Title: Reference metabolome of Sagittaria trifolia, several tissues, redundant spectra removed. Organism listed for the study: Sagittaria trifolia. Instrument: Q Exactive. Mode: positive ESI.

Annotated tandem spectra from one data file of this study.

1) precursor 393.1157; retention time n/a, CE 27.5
strong (>30%): 393.1155 [C17H22NaO9+ precursor]
medium (5-30%): 349.1259 [C16H22NaO7+]
weak (<5%): 86.0970 271.0423 [C9H12NaO8+] 307.1160 [C14H20NaO6+] 331.1173 350.1285
Annotation: Ion C17H22NaO9+, likely [M+Na]+ of C17H22O9; structure open. Confidence 0.98.

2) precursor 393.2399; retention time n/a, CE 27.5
strong (>30%): 57.0708 [C4H9+] 98.9847 [H4O4P+] 155.0104 [C3H8O5P+]
medium (5-30%): 67.0551 [C5H7+] 69.0707 [C5H9+] 71.0864 [C5H11+] 81.0706 [C6H9+] 83.0862 [C6H11+] 85.1019 [C6H13+] 89.0602 [C4H9O2+] 95.0861 [C7H11+] 97.1018 [C7H13+] 109.1015 [C8H13+] 239.2372 [C16H31O+]
weak (<5%): 55.0551 [C4H7+] 57.0344 123.1171 195.1229
Annotation: Ion formula C19H38O6P+; adduct and structure open. Confidence 1.00.
Chance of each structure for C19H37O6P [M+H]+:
CPA(16:0/0:0), CCCCCCCCCCCCCCCC(=O)OCC1COP(=O)(O)O1, p=30%
something else, p=70%

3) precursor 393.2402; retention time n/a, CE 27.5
strong (>30%): 57.0708 [C4H9+] 98.9847 [H4O4P+] 155.0104 [C3H8O5P+]
medium (5-30%): 67.0551 [C5H7+] 69.0707 [C5H9+] 71.0863 [C5H11+] 81.0706 [C6H9+] 83.0861 [C6H11+] 85.1018 [C6H13+] 89.0603 [C4H9O2+] 95.0860 [C7H11+] 109.1016 [C8H13+] 123.1171 [C9H15+] 195.1230 239.2373 [C16H31O+]
weak (<5%): 55.0551 [C4H7+] 57.0344 [C3H5O+] 97.1019 [C7H13+]
Annotation: Ion formula C19H38O6P+; adduct and structure open. Class: Glycerophospholipids. Confidence 1.00.
Chance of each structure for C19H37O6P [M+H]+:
CPA(16:0/0:0), CCCCCCCCCCCCCCCC(=O)OCC1COP(=O)(O)O1, p=30%
something else, p=70%

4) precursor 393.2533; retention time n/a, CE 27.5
strong (>30%): 86.0971 [C5H12N+] 91.0548 [C7H7+] 105.0340 [C7H5O+] 117.0702 [C9H9+] 145.0649 [C10H9O+] 147.0805 [C10H11O+] 393.2553 [C25H33N2O2+ precursor]
medium (5-30%): 55.0187 [C3H3O+] 79.0549 [C6H7+] 104.0628 115.0546 [C9H7+] 119.0859 [C9H11+] 230.1541 [C15H20NO+] 232.1694 [C15H22NO+] 247.1808 [C15H23N2O+] 249.1963 [C15H25N2O+] 273.1601 [C16H21N2O2+] 275.1754 [C16H23N2O2+]
Annotation: Ion C25H33N2O2+, likely [M+H]+ of C25H32N2O2; structure open. Confidence 0.94.

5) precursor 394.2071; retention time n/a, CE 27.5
strong (>30%): 137.0598 [C8H9O2+] 179.1067 [C11H15O2+] 197.1173 [C11H17O3+]
medium (5-30%): 81.0706 [C6H9+] 109.0652 [C7H9O+] 125.0599 [C7H9O2+] 161.0960 [C11H13O+]
weak (<5%): 55.0186 72.0815 84.0451 85.0291 119.0860 120.0811 127.0394 [C6H7O3+] 133.1014 137.0955 138.0633 198.1205
Annotation: Ion C17H32NO9+, likely [M+NH4]+ of C17H28O9; structure open. Confidence 0.96.

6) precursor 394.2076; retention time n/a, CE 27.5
strong (>30%): 69.0343 [C4H5O+] 69.0707 [C5H9+] 81.0342 [C5H5O+] 85.0291 [C4H5O2+] 87.0084 [C3H3O3+] 97.0289 [C5H5O2+] 105.0187 [C3H5O4+] 127.0392 [C6H7O3+]
medium (5-30%): 99.0446 [C5H7O2+] 109.0289 [C6H5O2+] 111.0809 [C7H11O+] 111.1171 [C8H15+] 129.1277 [C8H17O+] 145.0497 [C6H9O4+] 159.0291 [C6H7O5+] 231.0503 237.1491 [C14H21O3+] 323.1483 [C17H23O6+]
Annotation: Ion C17H32NO9+, likely [M+NH4]+ of C17H28O9; structure open. Confidence 0.97.
Chance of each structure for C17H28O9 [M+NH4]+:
C=CCCCCCCOC1OC(COC(=O)CC(=O)O)C(O)C(O)C1O (in silico), p=14%
something else, p=86%

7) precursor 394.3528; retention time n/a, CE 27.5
strong (>30%): 57.0708 [C4H9+] 71.0863 [C5H11+] 85.1018 [C6H13+] 89.0603 133.0860 195.1228 [C8H19O5+] 377.3261 [C21H45O5+]
medium (5-30%): 69.0707 [C5H9+] 98.9849 99.1171 [C7H15+] 107.0709 [C4H11O3+] 113.1329 [C8H17+] 155.0103 177.1120 378.3300
weak (<5%): 127.1488 [C9H19+] 151.0967 [C6H15O4+] 196.1256
Annotation: Ion C21H48NO5+, likely [M+NH4]+ of C21H44O5; structure open. Confidence 0.99.
Chance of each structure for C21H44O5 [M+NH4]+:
2-[2-[2-(2-tridecoxyethoxy)ethoxy]ethoxy]ethanol, CCCCCCCCCCCCCOCCOCCOCCOCCO, p=30%
2-[2-[2-[2-(11-methyldodecoxy)ethoxy]ethoxy]ethoxy]ethanol, CC(C)CCCCCCCCCCOCCOCCOCCOCCO, p=5%
something else, p=65%

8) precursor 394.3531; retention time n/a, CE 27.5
strong (>30%): 57.0708 [C4H9+] 71.0863 [C5H11+] 85.1018 [C6H13+] 89.0604 133.0861 195.1229 [C8H19O5+] 377.3264 [C21H45O5+]
medium (5-30%): 69.0708 [C5H9+] 99.1174 [C7H15+] 107.0707 [C4H11O3+] 113.1329 [C8H17+] 151.0962 [C6H15O4+] 177.1122 378.3285
weak (<5%): 73.0654 83.0863 127.1483 [C9H19+] 196.1268
Annotation: Ion C21H48NO5+, likely [M+NH4]+ of C21H44O5; structure open. Confidence 0.99.
Chance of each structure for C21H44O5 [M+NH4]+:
2-[2-[2-(2-tridecoxyethoxy)ethoxy]ethoxy]ethanol, CCCCCCCCCCCCCOCCOCCOCCOCCO, p=30%
2-[2-[2-[2-(11-methyldodecoxy)ethoxy]ethoxy]ethoxy]ethanol, CC(C)CCCCCCCCCCOCCOCCOCCOCCO, p=5%
something else, p=65%

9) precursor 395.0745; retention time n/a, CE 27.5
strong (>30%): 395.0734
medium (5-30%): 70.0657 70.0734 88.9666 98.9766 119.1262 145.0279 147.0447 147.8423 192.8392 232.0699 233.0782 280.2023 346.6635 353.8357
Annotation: No annotation.

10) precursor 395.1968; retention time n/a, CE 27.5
strong (>30%): 147.0441 [C9H7O2+] 249.1599 [C14H21N2O2+]
medium (5-30%): 91.0549 [C7H7+] 119.0495 [C8H7O+] 395.1978 [C23H27N2O4+ precursor]
weak (<5%): 86.0972 103.1235 148.0474 250.1633
Annotation: Ion C23H27N2O4+, likely [M+H]+ of C23H26N2O4; structure open. Class: Cinnamic acids and derivatives. Confidence 0.99.
Chance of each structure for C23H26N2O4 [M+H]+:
O=C(C=Cc1ccc(O)cc1)NCCCCCNC(=O)C=Cc1ccc(O)cc1 (in silico), p=17%
something else, p=83%

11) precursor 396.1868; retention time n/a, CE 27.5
strong (>30%): 67.0550 [C5H7+] 109.1015 [C8H13+] 147.0440 [C9H7O2+] 173.1173 [C9H17O3+] 361.1491 [C16H25O9+]
medium (5-30%): 81.0708 [C6H9+] 91.0547 [C7H7+] 119.0493 [C8H7O+] 119.0858 [C9H11+] 137.0963 [C9H13O+] 155.1068 [C9H15O2+] 229.1435 [C12H21O4+] 233.1287 269.1020 [C13H17O6+] 283.0602 287.1129 [C13H19O7+] 313.0721 343.1389 [C16H23O8+]
Annotation: Ion C16H30NO10+, likely [M+NH4]+ of C16H26O10; structure open. Confidence 0.92.

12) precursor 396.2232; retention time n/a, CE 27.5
strong (>30%): 69.0343 [C4H5O+] 85.0290 [C4H5O2+] 87.0083 [C3H3O3+] 105.0186 [C3H5O4+] 127.0391 [C6H7O3+]
medium (5-30%): 57.0344 [C3H5O+] 61.0293 [C2H5O2+] 70.0658 73.0292 [C3H5O2+] 81.0342 [C5H5O+] 97.0289 [C5H5O2+] 99.0445 [C5H7O2+] 109.0288 [C6H5O2+] 145.0496 [C6H9O4+] 159.0289 [C6H7O5+] 180.1386 [C11H18NO+] 231.0499 249.0607
Annotation: Ion C17H34NO9+, likely [M+NH4]+ of C17H30O9; structure open. Confidence 0.98.
Chance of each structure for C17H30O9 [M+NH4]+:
CCCCCCCCOC1OC(COC(=O)CC(=O)O)C(O)C(O)C1O (in silico), p=17%
something else, p=83%

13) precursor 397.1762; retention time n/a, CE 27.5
strong (>30%): 147.0441 [C9H7O2+]
medium (5-30%): 70.0660 [C4H8N+] 91.0548 [C7H7+] 119.0495 [C8H7O+] 233.1285 [C13H17N2O2+] 251.1392 [C13H19N2O3+] 379.1652 [C22H23N2O4+]
weak (<5%): 88.0763 148.0475 204.1020 216.1022 283.0602 [C16H11O5+]
Annotation: Ion C22H25N2O5+, likely [M+H]+ of C22H24N2O5; structure open. Confidence 0.89.
Chance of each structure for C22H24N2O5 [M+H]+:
O=C(C=Cc1ccc(O)cc1)NCCC(O)CNC(=O)C=Cc1ccc(O)cc1 (in silico), p=12%
something else, p=88%

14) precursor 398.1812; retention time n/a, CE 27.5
strong (>30%): 147.0441 [C9H7O2+]
medium (5-30%): 72.0816 [C4H10N+] 119.0494 [C8H7O+]
weak (<5%): 91.0548 [C7H7+] 148.0475 309.0967 398.1807 [C19H28NO8+ precursor]
Annotation: Ion formula C19H28NO8+; adduct and structure open. Confidence 0.99.

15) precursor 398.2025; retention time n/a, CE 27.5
strong (>30%): 59.0500 [C3H7O+] 69.0343 [C4H5O+] 85.0291 [C4H5O2+] 87.0083 [C3H3O3+] 97.0289 [C5H5O2+] 105.0187 [C3H5O4+] 127.0392 [C6H7O3+]
medium (5-30%): 57.0708 [C4H9+] 73.0292 [C3H5O2+] 81.0342 [C5H5O+] 99.0445 [C5H7O2+] 109.0287 [C6H5O2+] 115.1122 [C7H15O+] 133.1224 [C7H17O2+] 145.0495 [C6H9O4+] 159.0285 [C6H7O5+] 231.0499 249.0592
Annotation: Ion C16H32NO10+, likely [M+NH4]+ of C16H28O10; structure open. Confidence 0.94.

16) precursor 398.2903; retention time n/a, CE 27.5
strong (>30%): 219.1744 [C15H23O+] 349.2373 [C21H33O4+]
medium (5-30%): 55.0551 [C4H7+] 57.0345 [C3H5O+] 67.0551 [C5H7+] 79.0549 [C6H7+] 81.0705 [C6H9+] 91.0549 [C7H7+] 93.0705 [C7H9+] 95.0861 [C7H11+] 105.0702 [C8H9+] 109.1016 [C8H13+] 117.0702 [C9H9+] 119.0858 [C9H11+] 131.0858 [C10H11+] 133.1015 [C10H13+] 275.2000 350.2412
Annotation: Ion C22H40NO5+, likely [M+NH4]+ of C22H36O5; structure open. Confidence 0.95.

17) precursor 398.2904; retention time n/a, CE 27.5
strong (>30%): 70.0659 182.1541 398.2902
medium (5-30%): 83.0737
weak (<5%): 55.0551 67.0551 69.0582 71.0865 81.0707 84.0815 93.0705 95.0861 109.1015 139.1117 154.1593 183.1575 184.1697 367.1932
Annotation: No confident match or formula.

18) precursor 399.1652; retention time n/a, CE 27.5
strong (>30%): 69.0707 [C5H9+] 81.0706 [C6H9+] 123.1171 [C9H15+] 151.1118 [C10H15O+]
medium (5-30%): 67.0550 [C5H7+] 68.9979 [C3HO2+] 69.0343 [C4H5O+] 81.0342 [C5H5O+] 85.0291 [C4H5O2+] 95.0861 [C7H11+] 107.0859 [C8H11+] 109.0288 [C6H5O2+] 109.1016 [C8H13+] 127.0391 [C6H7O3+] 129.0184 [C5H5O4+] 399.1646 [C19H27O9+ precursor]
weak (<5%): 97.0289 [C5H5O2+] 147.0288 [C5H7O5+]
Annotation: Ion formula C19H27O9+; adduct and structure open. Confidence 0.98.

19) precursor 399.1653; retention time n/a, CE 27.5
strong (>30%): 81.0706 [C6H9+] 93.0704 [C7H9+] 123.1171 [C9H15+]
medium (5-30%): 69.0343 [C4H5O+] 81.0342 [C5H5O+] 85.0291 [C4H5O2+] 87.0083 [C3H3O3+] 91.0548 [C7H7+] 95.0497 [C6H7O+] 95.0860 [C7H11+] 97.0289 [C5H5O2+] 105.0187 [C3H5O4+] 109.0288 [C6H5O2+] 127.0392 [C6H7O3+] 129.0187 [C5H5O4+] 133.1014 [C10H13+] 151.1119 [C10H15O+] 232.0706
Annotation: Ion formula C19H27O9+; adduct and structure open. Confidence 0.96.

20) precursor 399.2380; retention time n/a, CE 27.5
strong (>30%): 55.0551 [C4H7+] 57.0344 [C3H5O+] 67.0551 [C5H7+] 79.0549 [C6H7+] 81.0706 [C6H9+] 91.0549 [C7H7+] 93.0705 [C7H9+] 97.0654 [C6H9O+] 123.0807 [C8H11O+] 159.0806 [C11H11O+] 233.1539 [C15H21O2+] 271.1691 [C18H23O2+] 289.1800 [C18H25O3+] 307.1904 [C18H27O4+] 363.2165 [C21H31O5+] 381.2271 [C21H33O6+] 399.2392 [C21H35O7+ precursor]
medium (5-30%): 107.0861 [C8H11+]
Annotation: Ion formula C21H35O7+; adduct and structure open. Confidence 0.99.

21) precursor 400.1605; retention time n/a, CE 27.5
strong (>30%): 117.0702 [C9H9+]
medium (5-30%): 115.0546 [C9H7+]
weak (<5%): 91.0548 [C7H7+] 118.0735
Annotation: Ion C18H26NO9+, likely [M+NH4]+ of C18H22O9; structure open. Confidence 0.97.
Chance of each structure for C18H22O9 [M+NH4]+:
O=C(O)CC(=O)OCC1OC(OCC=Cc2ccccc2)C(O)C(O)C1O (in silico), p=15%
something else, p=85%

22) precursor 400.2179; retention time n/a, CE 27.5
strong (>30%): 69.0343 [C4H5O+] 73.0292 [C3H5O2+] 85.0290 [C4H5O2+] 97.0289 [C5H5O2+] 127.0391 [C6H7O3+] 133.0495 [C5H9O4+] 145.0496 [C6H9O4+]
medium (5-30%): 55.0187 [C3H3O+] 57.0344 [C3H5O+] 61.0292 [C2H5O2+] 81.0342 [C5H5O+] 91.0395 [C3H7O3+] 109.0288 [C6H5O2+] 115.0393 [C5H7O3+] 163.0601 [C6H11O5+] 241.0702 259.0811
weak (<5%): 87.0447 [C4H7O2+]
Annotation: Ion C16H34NO10+, likely [M+NH4]+ of C16H30O10; structure open. Class: Fatty Acyls. Confidence 1.00.
Chance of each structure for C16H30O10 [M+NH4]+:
CC(C)CCOC1OC(COC2OCC(O)C(O)C2O)C(O)C(O)C1O, p=10%
CCCCCOC1OC(COC2OCC(O)C(O)C2O)C(O)C(O)C1O (in silico), p=8%
something else, p=82%

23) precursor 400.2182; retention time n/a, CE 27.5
strong (>30%): 69.0343 [C4H5O+] 73.0292 [C3H5O2+] 85.0291 [C4H5O2+] 97.0289 [C5H5O2+] 115.0393 [C5H7O3+] 127.0391 [C6H7O3+] 145.0496 [C6H9O4+]
medium (5-30%): 57.0344 [C3H5O+] 59.0500 [C3H7O+] 61.0294 [C2H5O2+] 87.0445 [C4H7O2+] 109.0291 [C6H5O2+] 133.0497 [C5H9O4+] 163.0601 [C6H11O5+] 167.0706 [C9H11O3+] 181.0491 [C9H9O4+] 238.1075 383.1522
Annotation: Ion C16H34NO10+, likely [M+NH4]+ of C16H30O10; structure open. Confidence 0.98.
Chance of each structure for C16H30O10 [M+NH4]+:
CC(C)CCOC1OC(COC2OCC(O)C(O)C2O)C(O)C(O)C1O, p=10%
CCCCCOC1OC(COC2OCC(O)C(O)C2O)C(O)C(O)C1O (in silico), p=8%
something else, p=82%

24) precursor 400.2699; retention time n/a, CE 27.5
strong (>30%): 67.0552 [C5H7+] 69.0707 [C5H9+] 79.0551 [C6H7+] 81.0706 [C6H9+] 91.0549 [C7H7+] 93.0706 [C7H9+] 105.0704 [C8H9+] 107.0858 [C8H11+] 109.1016 [C8H13+] 133.1014 [C10H13+] 151.1118 [C10H15O+] 253.1435 [C14H21O4+] 273.1842 291.1955 [C18H27O3+] 365.2328 [C21H33O5+]
medium (5-30%): 55.0552 [C4H7+] 95.0863 [C7H11+] 271.1537 [C14H23O5+]
Annotation: Ion C21H38NO6+, likely [M+NH4]+ of C21H34O6; structure open. Confidence 0.99.

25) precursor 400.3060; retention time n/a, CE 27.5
strong (>30%): 55.0551 [C4H7+] 57.0343 [C3H5O+] 67.0551 [C5H7+] 79.0550 [C6H7+] 81.0706 [C6H9+] 91.0551 [C7H7+] 93.0705 [C7H9+] 95.0862 [C7H11+] 105.0706 [C8H9+] 107.0859 [C8H11+] 119.0860 [C9H11+] 121.1019 [C9H13+] 131.0857 [C10H11+] 133.1013 [C10H13+] 135.1170 [C10H15+] 259.2065 277.2180 351.2534 [C21H35O4+]
Annotation: Ion C22H42NO5+, likely [M+NH4]+ of C22H38O5; structure open. Confidence 0.92.

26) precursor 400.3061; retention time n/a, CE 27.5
strong (>30%): 179.1431 [C12H19O+] 277.2166 351.2527 [C21H35O4+]
medium (5-30%): 67.0550 [C5H7+] 71.0863 [C5H11+] 79.0549 [C6H7+] 81.0707 [C6H9+] 91.0548 [C7H7+] 93.0706 [C7H9+] 95.0861 [C7H11+] 99.0809 [C6H11O+] 105.0704 [C8H9+] 107.0860 [C8H11+] 109.1016 [C8H13+] 119.0856 [C9H11+] 121.1014 [C9H13+] 135.1168 [C10H15+] 352.2560
Annotation: Ion C22H42NO5+, likely [M+NH4]+ of C22H38O5; structure open. Class: Fatty Acyls. Confidence 0.96.

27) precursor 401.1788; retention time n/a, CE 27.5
strong (>30%): 401.1781 [C17H30NaO9+ precursor]
medium (5-30%): 357.1885 [C16H30NaO7+]
weak (<5%): 79.0551 [C6H7+] 119.0191 145.0352 271.0440 315.1777 [C14H28NaO6+] 339.1785 [C16H28NaO6+] 358.1917 365.1942
Annotation: Ion C17H30NaO9+, likely [M+Na]+ of C17H30O9; structure open. Confidence 0.97.
Chance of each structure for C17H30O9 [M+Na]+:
CCCCCCCCOC1OC(COC(=O)CC(=O)O)C(O)C(O)C1O (in silico), p=20%
something else, p=80%

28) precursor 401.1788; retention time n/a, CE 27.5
strong (>30%): 401.1781 [C17H30NaO9+ precursor]
medium (5-30%): 357.1885 [C16H30NaO7+]
weak (<5%): 79.0551 [C6H7+] 119.0191 145.0352 271.0440 315.1777 [C14H28NaO6+] 339.1785 [C16H28NaO6+] 358.1917 365.1942
Annotation: Ion C17H30NaO9+, likely [M+Na]+ of C17H30O9; structure open. Confidence 0.97.
Chance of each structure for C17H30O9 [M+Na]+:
CCCCCCCCOC1OC(COC(=O)CC(=O)O)C(O)C(O)C1O (in silico), p=20%
something else, p=80%

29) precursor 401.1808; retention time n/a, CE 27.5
strong (>30%): 69.0343 [C4H5O+] 69.0707 [C5H9+] 81.0342 [C5H5O+] 81.0706 [C6H9+] 83.0498 [C5H7O+] 85.0290 [C4H5O2+] 87.0082 [C3H3O3+] 93.0704 [C7H9+] 95.0497 [C6H7O+] 95.0860 [C7H11+] 105.0703 [C8H9+] 107.0859 [C8H11+] 109.0288 [C6H5O2+] 109.1016 [C8H13+] 119.0858 [C9H11+] 127.0391 [C6H7O3+] 135.1170 [C10H15+] 153.1274 [C10H17O+]
Annotation: Ion formula C19H29O9+; adduct and structure open. Confidence 0.98.
